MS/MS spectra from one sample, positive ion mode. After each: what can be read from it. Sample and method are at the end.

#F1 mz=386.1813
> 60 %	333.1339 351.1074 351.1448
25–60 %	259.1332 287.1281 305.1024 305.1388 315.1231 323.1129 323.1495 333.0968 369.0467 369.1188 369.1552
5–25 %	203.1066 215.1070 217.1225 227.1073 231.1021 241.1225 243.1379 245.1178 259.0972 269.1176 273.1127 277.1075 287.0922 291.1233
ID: C18H28NO8+; most likely C18H24O8 as [M+NH4]+. No structure assigned. Confidence 0.97. Eluted at 241 s.
Peak assignments: 203.1066 = C13H15O2+ | 217.1225 = C14H17O2+ | 227.1073 = C15H15O2+ | 241.1225 = C16H17O2+ | 243.1379 = C16H19O2+ | 245.1178 = C15H17O3+ | 259.0972 = C15H15O4+ | 259.1332 = C16H19O3+ | 269.1176 = C17H17O3+ | 273.1127 = C16H17O4+ | 277.1075 = C15H17O5+ | 287.0922 = C16H15O5+ | 287.1281 = C17H19O4+ | 291.1233 = C16H19O5+ | 305.1024 = C16H17O6+ | 305.1388 = C17H21O5+ | 315.1231 = C18H19O5+ | 323.1129 = C16H19O7+ | 323.1495 = C17H23O6+ | 333.1339 = C18H21O6+ | 351.1448 = C18H23O7+ | 369.1552 = C18H25O8+

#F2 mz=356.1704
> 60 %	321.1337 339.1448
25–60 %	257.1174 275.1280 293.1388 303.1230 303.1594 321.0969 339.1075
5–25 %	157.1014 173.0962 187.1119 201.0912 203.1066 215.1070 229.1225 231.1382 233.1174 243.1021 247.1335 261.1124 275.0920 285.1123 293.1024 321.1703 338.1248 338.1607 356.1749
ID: The ion is C17H26NO7+. Confidence 1.00. Eluted at 263 s.
Peak assignments: 157.1014 = C12H13+ | 173.0962 = C12H13O+ | 187.1119 = C13H15O+ | 203.1066 = C13H15O2+ | 215.1070 = C14H15O2+ | 229.1225 = C15H17O2+ | 231.1382 = C15H19O2+ | 233.1174 = C14H17O3+ | 243.1021 = C15H15O3+ | 247.1335 = C15H19O3+ | 257.1174 = C16H17O3+ | 261.1124 = C15H17O4+ | 275.0920 = C15H15O5+ | 275.1280 = C16H19O4+ | 285.1123 = C17H17O4+ | 293.1024 = C15H17O6+ | 293.1388 = C16H21O5+ | 303.1230 = C17H19O5+ | 321.1337 = C17H21O6+ | 338.1607 = C17H24NO6+ | 339.1448 = C17H23O7+ | 356.1749 = C17H26NO7+ precursor

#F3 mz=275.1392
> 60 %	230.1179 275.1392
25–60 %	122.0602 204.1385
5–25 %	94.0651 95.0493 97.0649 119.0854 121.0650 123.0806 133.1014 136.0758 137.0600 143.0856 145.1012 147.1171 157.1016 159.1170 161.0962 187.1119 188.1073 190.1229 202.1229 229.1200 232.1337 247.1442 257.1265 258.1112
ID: The ion is C15H19N2O3+. Confidence 1.00. Eluted at 262 s.
Peak assignments: 94.0651 = C6H8N+ | 95.0493 = C6H7O+ | 97.0649 = C6H9O+ | 119.0854 = C9H11+ | 121.0650 = C8H9O+ | 122.0602 = C7H8NO+ | 123.0806 = C8H11O+ | 133.1014 = C10H13+ | 136.0758 = C8H10NO+ | 137.0600 = C8H9O2+ | 143.0856 = C11H11+ | 145.1012 = C11H13+ | 147.1171 = C11H15+ | 157.1016 = C12H13+ | 159.1170 = C12H15+ | 161.0962 = C11H13O+ | 187.1119 = C13H15O+ | 188.1073 = C12H14NO+ | 190.1229 = C12H16NO+ | 202.1229 = C13H16NO+ | 204.1385 = C13H18NO+ | 230.1179 = C14H16NO2+ | 232.1337 = C14H18NO2+ | 247.1442 = C14H19N2O2+ | 275.1392 = C15H19N2O3+ precursor

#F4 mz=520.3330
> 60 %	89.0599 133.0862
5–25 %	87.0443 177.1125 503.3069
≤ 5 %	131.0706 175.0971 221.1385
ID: Putatively undecaethylene glycol (C22H46O12, [M+NH4]+): OCCOCCOCCOCCOCCOCCOCCOCCOCCOCCOCCO. (Organooxygen compounds). Eluted at 250 s.
Peak assignments: 87.0443 = C4H7O2+ | 89.0599 = C4H9O2+ (piece *CCOCCO) | 131.0706 = C6H11O3+ | 133.0862 = C6H13O3+ (piece *CCOCCOCCO) | 175.0971 = C8H15O4+ | 177.1125 = C8H17O4+ (piece *CCOCCOCCOCCO) | 221.1385 = C10H21O5+ (piece *CCOCCOCCOCCOCCO) | 503.3069 = C22H47O12+

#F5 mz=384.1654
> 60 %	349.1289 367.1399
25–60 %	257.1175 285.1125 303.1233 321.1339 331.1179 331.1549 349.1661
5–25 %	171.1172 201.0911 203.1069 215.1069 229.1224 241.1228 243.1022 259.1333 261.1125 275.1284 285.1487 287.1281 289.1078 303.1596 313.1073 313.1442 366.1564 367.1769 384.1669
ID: The ion is C18H26NO8+. Confidence 1.00. Eluted at 259 s.
Peak assignments: 171.1172 = C13H15+ | 201.0911 = C13H13O2+ | 203.1069 = C13H15O2+ | 215.1069 = C14H15O2+ | 229.1224 = C15H17O2+ | 241.1228 = C16H17O2+ | 243.1022 = C15H15O3+ | 257.1175 = C16H17O3+ | 259.1333 = C16H19O3+ | 261.1125 = C15H17O4+ | 275.1284 = C16H19O4+ | 285.1125 = C17H17O4+ | 287.1281 = C17H19O4+ | 289.1078 = C16H17O5+ | 303.1233 = C17H19O5+ | 313.1073 = C18H17O5+ | 321.1339 = C17H21O6+ | 331.1179 = C18H19O6+ | 349.1289 = C18H21O7+ | 367.1399 = C18H23O8+ | 384.1669 = C18H26NO8+ precursor

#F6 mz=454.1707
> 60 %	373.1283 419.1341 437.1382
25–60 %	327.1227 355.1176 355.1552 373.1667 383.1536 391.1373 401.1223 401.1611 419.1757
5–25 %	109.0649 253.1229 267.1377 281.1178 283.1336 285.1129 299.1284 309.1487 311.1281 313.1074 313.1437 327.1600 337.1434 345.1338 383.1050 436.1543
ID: The ion is C21H28NO10+. This ion alone may not settle the call. Confidence 0.91. Eluted at 257 s.
Peak assignments: 109.0649 = C7H9O+ | 253.1229 = C17H17O2+ | 267.1377 = C18H19O2+ | 281.1178 = C18H17O3+ | 283.1336 = C18H19O3+ | 285.1129 = C17H17O4+ | 299.1284 = C18H19O4+ | 309.1487 = C20H21O3+ | 311.1281 = C19H19O4+ | 313.1074 = C18H17O5+ | 313.1437 = C19H21O4+ | 327.1227 = C19H19O5+ | 327.1600 = C20H23O4+ | 345.1338 = C19H21O6+ | 355.1176 = C20H19O6+ | 373.1283 = C20H21O7+ | 401.1223 = C21H21O8+ | 419.1341 = C21H23O9+

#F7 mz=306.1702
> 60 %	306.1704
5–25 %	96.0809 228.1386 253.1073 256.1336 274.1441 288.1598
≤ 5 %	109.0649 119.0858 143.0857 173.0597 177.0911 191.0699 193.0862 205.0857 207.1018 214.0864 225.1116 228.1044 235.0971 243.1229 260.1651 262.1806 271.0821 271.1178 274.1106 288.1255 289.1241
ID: C17H24NO4+; most likely C17H23NO4 as [M+H]+. No structure assigned. Confidence 0.88. Eluted at 220 s.
Peak assignments: 96.0809 = C6H10N+ | 109.0649 = C7H9O+ | 119.0858 = C9H11+ | 143.0857 = C11H11+ | 173.0597 = C11H9O2+ | 177.0911 = C11H13O2+ | 191.0699 = C11H11O3+ | 193.0862 = C11H13O3+ | 205.0857 = C12H13O3+ | 207.1018 = C12H15O3+ | 225.1116 = C12H17O4+ | 228.1386 = C15H18NO+ | 235.0971 = C13H15O4+ | 256.1336 = C16H18NO2+ | 260.1651 = C16H22NO2+ | 262.1806 = C16H24NO2+ | 274.1441 = C16H20NO3+ | 288.1598 = C17H22NO3+ | 306.1704 = C17H24NO4+ precursor

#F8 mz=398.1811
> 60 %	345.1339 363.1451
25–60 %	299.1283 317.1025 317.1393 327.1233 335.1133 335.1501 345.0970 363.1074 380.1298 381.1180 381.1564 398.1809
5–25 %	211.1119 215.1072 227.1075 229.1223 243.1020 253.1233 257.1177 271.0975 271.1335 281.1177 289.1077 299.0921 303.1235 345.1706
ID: C19H28NO8+; most likely C19H24O8 as [M+NH4]+. No structure assigned. Confidence 0.99. Eluted at 237 s.
Peak assignments: 211.1119 = C15H15O+ | 215.1072 = C14H15O2+ | 229.1223 = C15H17O2+ | 253.1233 = C17H17O2+ | 257.1177 = C16H17O3+ | 271.0975 = C16H15O4+ | 271.1335 = C17H19O3+ | 281.1177 = C18H17O3+ | 289.1077 = C16H17O5+ | 299.0921 = C17H15O5+ | 299.1283 = C18H19O4+ | 303.1235 = C17H19O5+ | 317.1025 = C17H17O6+ | 317.1393 = C18H21O5+ | 327.1233 = C19H19O5+ | 335.1133 = C17H19O7+ | 335.1501 = C18H23O6+ | 345.1339 = C19H21O6+ | 363.1451 = C19H23O7+ | 398.1809 = C19H28NO8+ precursor

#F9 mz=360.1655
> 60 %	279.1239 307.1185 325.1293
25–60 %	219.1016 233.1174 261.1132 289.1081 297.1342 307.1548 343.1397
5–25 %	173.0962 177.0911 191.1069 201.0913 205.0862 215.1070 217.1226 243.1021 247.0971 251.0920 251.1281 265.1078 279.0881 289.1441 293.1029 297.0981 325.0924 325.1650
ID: C16H26NO8+; most likely C16H22O8 as [M+NH4]+. No structure assigned. Confidence 0.99. Eluted at 252 s.
Peak assignments: 173.0962 = C12H13O+ | 177.0911 = C11H13O2+ | 191.1069 = C12H15O2+ | 201.0913 = C13H13O2+ | 215.1070 = C14H15O2+ | 217.1226 = C14H17O2+ | 219.1016 = C13H15O3+ | 233.1174 = C14H17O3+ | 243.1021 = C15H15O3+ | 247.0971 = C14H15O4+ | 251.0920 = C13H15O5+ | 251.1281 = C14H19O4+ | 261.1132 = C15H17O4+ | 265.1078 = C14H17O5+ | 279.1239 = C15H19O5+ | 289.1081 = C16H17O5+ | 293.1029 = C15H17O6+ | 297.0981 = C14H17O7+ | 297.1342 = C15H21O6+ | 307.1185 = C16H19O6+ | 325.1293 = C16H21O7+ | 343.1397 = C16H23O8+

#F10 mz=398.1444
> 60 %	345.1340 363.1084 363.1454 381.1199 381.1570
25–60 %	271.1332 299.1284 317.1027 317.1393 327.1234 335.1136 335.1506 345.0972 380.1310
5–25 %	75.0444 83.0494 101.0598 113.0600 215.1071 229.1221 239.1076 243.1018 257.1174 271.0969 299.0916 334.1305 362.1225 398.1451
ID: The ion is C18H24NO9+. Confidence 0.95. Eluted at 211 s.
Peak assignments: 75.0444 = C3H7O2+ | 83.0494 = C5H7O+ | 101.0598 = C5H9O2+ | 113.0600 = C6H9O2+ | 215.1071 = C14H15O2+ | 229.1221 = C15H17O2+ | 239.1076 = C16H15O2+ | 243.1018 = C15H15O3+ | 257.1174 = C16H17O3+ | 271.0969 = C16H15O4+ | 271.1332 = C17H19O3+ | 299.0916 = C17H15O5+ | 317.1027 = C17H17O6+ | 335.1136 = C17H19O7+ | 345.0972 = C18H17O7+ | 363.1084 = C18H19O8+ | 398.1451 = C18H24NO9+ precursor

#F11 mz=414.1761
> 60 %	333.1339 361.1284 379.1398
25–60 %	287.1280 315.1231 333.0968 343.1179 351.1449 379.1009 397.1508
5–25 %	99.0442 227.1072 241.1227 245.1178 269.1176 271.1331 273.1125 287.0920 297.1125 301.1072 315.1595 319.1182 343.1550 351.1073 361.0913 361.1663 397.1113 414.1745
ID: C19H28NO9+; most likely C19H24O9 as [M+NH4]+. No structure assigned. Confidence 0.98. Eluted at 231 s.
Peak assignments: 99.0442 = C5H7O2+ | 227.1072 = C15H15O2+ | 241.1227 = C16H17O2+ | 245.1178 = C15H17O3+ | 269.1176 = C17H17O3+ | 271.1331 = C17H19O3+ | 273.1125 = C16H17O4+ | 287.0920 = C16H15O5+ | 287.1280 = C17H19O4+ | 297.1125 = C18H17O4+ | 301.1072 = C17H17O5+ | 315.1231 = C18H19O5+ | 319.1182 = C17H19O6+ | 333.0968 = C17H17O7+ | 333.1339 = C18H21O6+ | 343.1179 = C19H19O6+ | 351.1073 = C17H19O8+ | 351.1449 = C18H23O7+ | 361.1284 = C19H21O7+ | 379.1398 = C19H23O8+ | 397.1508 = C19H25O9+ | 414.1745 = C19H28NO9+ precursor

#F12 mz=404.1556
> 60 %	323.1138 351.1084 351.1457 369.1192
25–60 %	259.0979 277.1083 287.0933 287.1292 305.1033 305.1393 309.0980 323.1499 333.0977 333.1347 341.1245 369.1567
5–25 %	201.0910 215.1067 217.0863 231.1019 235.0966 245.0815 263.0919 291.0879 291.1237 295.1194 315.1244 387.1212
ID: C17H26NO10+; most likely C17H22O10 as [M+NH4]+. No structure assigned. Confidence 0.93. Eluted at 218 s.
Peak assignments: 201.0910 = C13H13O2+ | 215.1067 = C14H15O2+ | 217.0863 = C13H13O3+ | 231.1019 = C14H15O3+ | 235.0966 = C13H15O4+ | 245.0815 = C14H13O4+ | 263.0919 = C14H15O5+ | 291.1237 = C16H19O5+ | 309.0980 = C15H17O7+ | 333.0977 = C17H17O7+ | 351.1084 = C17H19O8+ | 369.1192 = C17H21O9+

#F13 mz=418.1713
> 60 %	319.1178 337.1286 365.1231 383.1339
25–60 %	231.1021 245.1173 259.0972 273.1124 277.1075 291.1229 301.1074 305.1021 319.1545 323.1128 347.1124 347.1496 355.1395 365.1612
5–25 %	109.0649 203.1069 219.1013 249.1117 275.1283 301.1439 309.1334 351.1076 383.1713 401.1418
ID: C18H28NO10+; most likely C18H24O10 as [M+NH4]+. No structure assigned. Confidence 0.94. Eluted at 244 s.
Peak assignments: 109.0649 = C7H9O+ | 203.1069 = C13H15O2+ | 219.1013 = C13H15O3+ | 245.1173 = C15H17O3+ | 249.1117 = C14H17O4+ | 259.0972 = C15H15O4+ | 273.1124 = C16H17O4+ | 275.1283 = C16H19O4+ | 277.1075 = C15H17O5+ | 291.1229 = C16H19O5+ | 301.1074 = C17H17O5+ | 305.1021 = C16H17O6+ | 309.1334 = C16H21O6+ | 319.1178 = C17H19O6+ | 323.1128 = C16H19O7+ | 337.1286 = C17H21O7+ | 347.1124 = C18H19O7+ | 351.1076 = C17H19O8+ | 355.1395 = C17H23O8+ | 365.1231 = C18H21O8+ | 383.1339 = C18H23O9+

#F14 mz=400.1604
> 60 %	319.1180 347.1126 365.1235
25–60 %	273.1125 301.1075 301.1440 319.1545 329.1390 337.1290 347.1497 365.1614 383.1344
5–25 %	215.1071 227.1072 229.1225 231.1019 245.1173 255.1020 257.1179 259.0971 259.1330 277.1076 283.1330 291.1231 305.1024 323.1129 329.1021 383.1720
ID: C18H26NO9+; most likely C18H22O9 as [M+NH4]+. No structure assigned. Confidence 0.99. Eluted at 242 s.
Peak assignments: 215.1071 = C14H15O2+ | 227.1072 = C15H15O2+ | 229.1225 = C15H17O2+ | 231.1019 = C14H15O3+ | 245.1173 = C15H17O3+ | 255.1020 = C16H15O3+ | 257.1179 = C16H17O3+ | 259.0971 = C15H15O4+ | 259.1330 = C16H19O3+ | 273.1125 = C16H17O4+ | 277.1076 = C15H17O5+ | 291.1231 = C16H19O5+ | 301.1075 = C17H17O5+ | 305.1024 = C16H17O6+ | 319.1180 = C17H19O6+ | 323.1129 = C16H19O7+ | 329.1021 = C18H17O6+ | 337.1290 = C17H21O7+ | 347.1126 = C18H19O7+ | 365.1235 = C18H21O8+ | 383.1344 = C18H23O9+

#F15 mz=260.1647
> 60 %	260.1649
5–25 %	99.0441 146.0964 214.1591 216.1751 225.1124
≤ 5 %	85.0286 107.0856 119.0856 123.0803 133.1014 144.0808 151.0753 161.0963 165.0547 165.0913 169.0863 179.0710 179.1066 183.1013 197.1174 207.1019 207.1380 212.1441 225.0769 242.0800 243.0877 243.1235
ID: The ion is C16H22NO2+. Confidence 0.98. Eluted at 260 s.
Peak assignments: 85.0286 = C4H5O2+ | 99.0441 = C5H7O2+ | 107.0856 = C8H11+ | 119.0856 = C9H11+ | 123.0803 = C8H11O+ | 133.1014 = C10H13+ | 144.0808 = C10H10N+ | 146.0964 = C10H12N+ | 151.0753 = C9H11O2+ | 161.0963 = C11H13O+ | 165.0913 = C10H13O2+ | 179.1066 = C11H15O2+ | 207.1380 = C13H19O2+ | 212.1441 = C15H18N+ | 214.1591 = C15H20N+ | 216.1751 = C15H22N+ | 260.1649 = C16H22NO2+ precursor

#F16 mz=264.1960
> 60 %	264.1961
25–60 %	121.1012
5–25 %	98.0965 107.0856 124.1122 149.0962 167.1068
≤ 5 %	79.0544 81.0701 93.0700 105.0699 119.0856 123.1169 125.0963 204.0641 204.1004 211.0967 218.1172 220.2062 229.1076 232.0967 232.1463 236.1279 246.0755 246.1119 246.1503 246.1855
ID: The ion is C16H26NO2+. Confidence 1.00. Eluted at 240 s.
Peak assignments: 93.0700 = C7H9+ | 98.0965 = C6H12N+ | 107.0856 = C8H11+ | 121.1012 = C9H13+ | 123.1169 = C9H15+ | 124.1122 = C8H14N+ | 149.0962 = C10H13O+ | 167.1068 = C10H15O2+ | 220.2062 = C15H26N+ | 246.1855 = C16H24NO+ | 264.1961 = C16H26NO2+ precursor

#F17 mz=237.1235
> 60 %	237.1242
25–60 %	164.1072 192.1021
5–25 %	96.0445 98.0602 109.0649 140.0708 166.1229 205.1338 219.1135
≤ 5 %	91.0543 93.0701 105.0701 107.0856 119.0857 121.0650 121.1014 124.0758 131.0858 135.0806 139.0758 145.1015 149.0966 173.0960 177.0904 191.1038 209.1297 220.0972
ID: The ion is C12H17N2O3+. Confidence 1.00. Eluted at 229 s.
Peak assignments: 91.0543 = C7H7+ | 93.0701 = C7H9+ | 96.0445 = C5H6NO+ | 98.0602 = C5H8NO+ | 105.0701 = C8H9+ | 107.0856 = C8H11+ | 109.0649 = C7H9O+ | 119.0857 = C9H11+ | 121.0650 = C8H9O+ | 121.1014 = C9H13+ | 124.0758 = C7H10NO+ | 131.0858 = C10H11+ | 135.0806 = C9H11O+ | 139.0758 = C8H11O2+ | 140.0708 = C7H10NO2+ | 145.1015 = C11H13+ | 149.0966 = C10H13O+ | 164.1072 = C10H14NO+ | 166.1229 = C10H16NO+ | 177.0904 = C11H13O2+ | 192.1021 = C11H14NO2+ | 219.1135 = C12H15N2O2+ | 220.0972 = C12H14NO3+ | 237.1242 = C12H17N2O3+ precursor

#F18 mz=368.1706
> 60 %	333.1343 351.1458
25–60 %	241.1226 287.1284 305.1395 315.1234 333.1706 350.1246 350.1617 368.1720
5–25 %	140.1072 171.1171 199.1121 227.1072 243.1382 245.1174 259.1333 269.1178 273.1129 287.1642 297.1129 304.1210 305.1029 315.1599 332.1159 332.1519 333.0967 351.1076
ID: The ion is C18H26NO7+. Confidence 1.00. Eluted at 258 s.
Peak assignments: 171.1171 = C13H15+ | 199.1121 = C14H15O+ | 227.1072 = C15H15O2+ | 241.1226 = C16H17O2+ | 243.1382 = C16H19O2+ | 245.1174 = C15H17O3+ | 259.1333 = C16H19O3+ | 269.1178 = C17H17O3+ | 273.1129 = C16H17O4+ | 287.1284 = C17H19O4+ | 297.1129 = C18H17O4+ | 305.1029 = C16H17O6+ | 305.1395 = C17H21O5+ | 315.1234 = C18H19O5+ | 333.1343 = C18H21O6+ | 368.1720 = C18H26NO7+ precursor

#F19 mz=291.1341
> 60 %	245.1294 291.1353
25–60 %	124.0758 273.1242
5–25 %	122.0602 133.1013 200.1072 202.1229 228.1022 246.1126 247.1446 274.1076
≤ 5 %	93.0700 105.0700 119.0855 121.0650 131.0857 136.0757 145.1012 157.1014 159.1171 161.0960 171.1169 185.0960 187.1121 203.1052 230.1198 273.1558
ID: The ion is C15H19N2O4+. Confidence 1.00. Eluted at 235 s.
Peak assignments: 93.0700 = C7H9+ | 105.0700 = C8H9+ | 119.0855 = C9H11+ | 121.0650 = C8H9O+ | 122.0602 = C7H8NO+ | 124.0758 = C7H10NO+ | 131.0857 = C10H11+ | 133.1013 = C10H13+ | 136.0757 = C8H10NO+ | 145.1012 = C11H13+ | 157.1014 = C12H13+ | 159.1171 = C12H15+ | 161.0960 = C11H13O+ | 171.1169 = C13H15+ | 185.0960 = C13H13O+ | 187.1121 = C13H15O+ | 200.1072 = C13H14NO+ | 202.1229 = C13H16NO+ | 228.1022 = C14H14NO2+ | 245.1294 = C14H17N2O2+ | 246.1126 = C14H16NO3+ | 247.1446 = C14H19N2O2+ | 273.1242 = C15H17N2O3+ | 274.1076 = C15H16NO4+ | 291.1353 = C15H19N2O4+ precursor

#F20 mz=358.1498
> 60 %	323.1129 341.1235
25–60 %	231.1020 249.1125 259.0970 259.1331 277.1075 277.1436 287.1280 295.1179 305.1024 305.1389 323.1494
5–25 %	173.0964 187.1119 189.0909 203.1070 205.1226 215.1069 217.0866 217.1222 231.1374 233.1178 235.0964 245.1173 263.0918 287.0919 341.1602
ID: The ion is C16H24NO8+. Confidence 1.00. Eluted at 246 s.
Peak assignments: 173.0964 = C12H13O+ | 187.1119 = C13H15O+ | 189.0909 = C12H13O2+ | 203.1070 = C13H15O2+ | 205.1226 = C13H17O2+ | 215.1069 = C14H15O2+ | 217.0866 = C13H13O3+ | 217.1222 = C14H17O2+ | 231.1020 = C14H15O3+ | 231.1374 = C15H19O2+ | 233.1178 = C14H17O3+ | 235.0964 = C13H15O4+ | 245.1173 = C15H17O3+ | 249.1125 = C14H17O4+ | 259.0970 = C15H15O4+ | 263.0918 = C14H15O5+ | 277.1075 = C15H17O5+ | 287.0919 = C16H15O5+ | 295.1179 = C15H19O6+ | 305.1024 = C16H17O6+ | 323.1129 = C16H19O7+ | 341.1235 = C16H21O8+

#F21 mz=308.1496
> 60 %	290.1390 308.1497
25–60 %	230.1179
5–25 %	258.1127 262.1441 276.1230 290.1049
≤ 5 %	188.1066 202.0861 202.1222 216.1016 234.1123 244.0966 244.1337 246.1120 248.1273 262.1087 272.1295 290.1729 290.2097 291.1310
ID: C16H22NO5+; most likely C16H21NO5 as [M+H]+. No structure assigned. Confidence 0.96. Eluted at 258 s.
Peak assignments: 202.1222 = C13H16NO+ | 230.1179 = C14H16NO2+ | 258.1127 = C15H16NO3+ | 262.1441 = C15H20NO3+ | 276.1230 = C15H18NO4+ | 290.1390 = C16H20NO4+ | 308.1497 = C16H22NO5+ precursor

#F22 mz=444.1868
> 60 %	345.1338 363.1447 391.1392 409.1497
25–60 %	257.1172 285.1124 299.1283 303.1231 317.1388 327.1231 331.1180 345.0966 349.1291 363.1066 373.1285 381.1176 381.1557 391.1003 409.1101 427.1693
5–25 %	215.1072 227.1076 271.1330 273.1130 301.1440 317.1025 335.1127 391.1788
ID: C20H30NO10+; most likely C20H26O10 as [M+NH4]+. No structure assigned. Confidence 0.98. Eluted at 245 s.
Peak assignments: 215.1072 = C14H15O2+ | 227.1076 = C15H15O2+ | 271.1330 = C17H19O3+ | 285.1124 = C17H17O4+ | 299.1283 = C18H19O4+ | 301.1440 = C18H21O4+ | 303.1231 = C17H19O5+ | 317.1025 = C17H17O6+ | 317.1388 = C18H21O5+ | 327.1231 = C19H19O5+ | 331.1180 = C18H19O6+ | 335.1127 = C17H19O7+ | 345.0966 = C18H17O7+ | 345.1338 = C19H21O6+ | 349.1291 = C18H21O7+ | 363.1447 = C19H23O7+ | 373.1285 = C20H21O7+ | 381.1176 = C18H21O9+ | 381.1557 = C19H25O8+ | 391.1392 = C20H23O8+ | 409.1497 = C20H25O9+

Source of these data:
Source given for the study: environmental samples
Acquired on: Q Exactive
Study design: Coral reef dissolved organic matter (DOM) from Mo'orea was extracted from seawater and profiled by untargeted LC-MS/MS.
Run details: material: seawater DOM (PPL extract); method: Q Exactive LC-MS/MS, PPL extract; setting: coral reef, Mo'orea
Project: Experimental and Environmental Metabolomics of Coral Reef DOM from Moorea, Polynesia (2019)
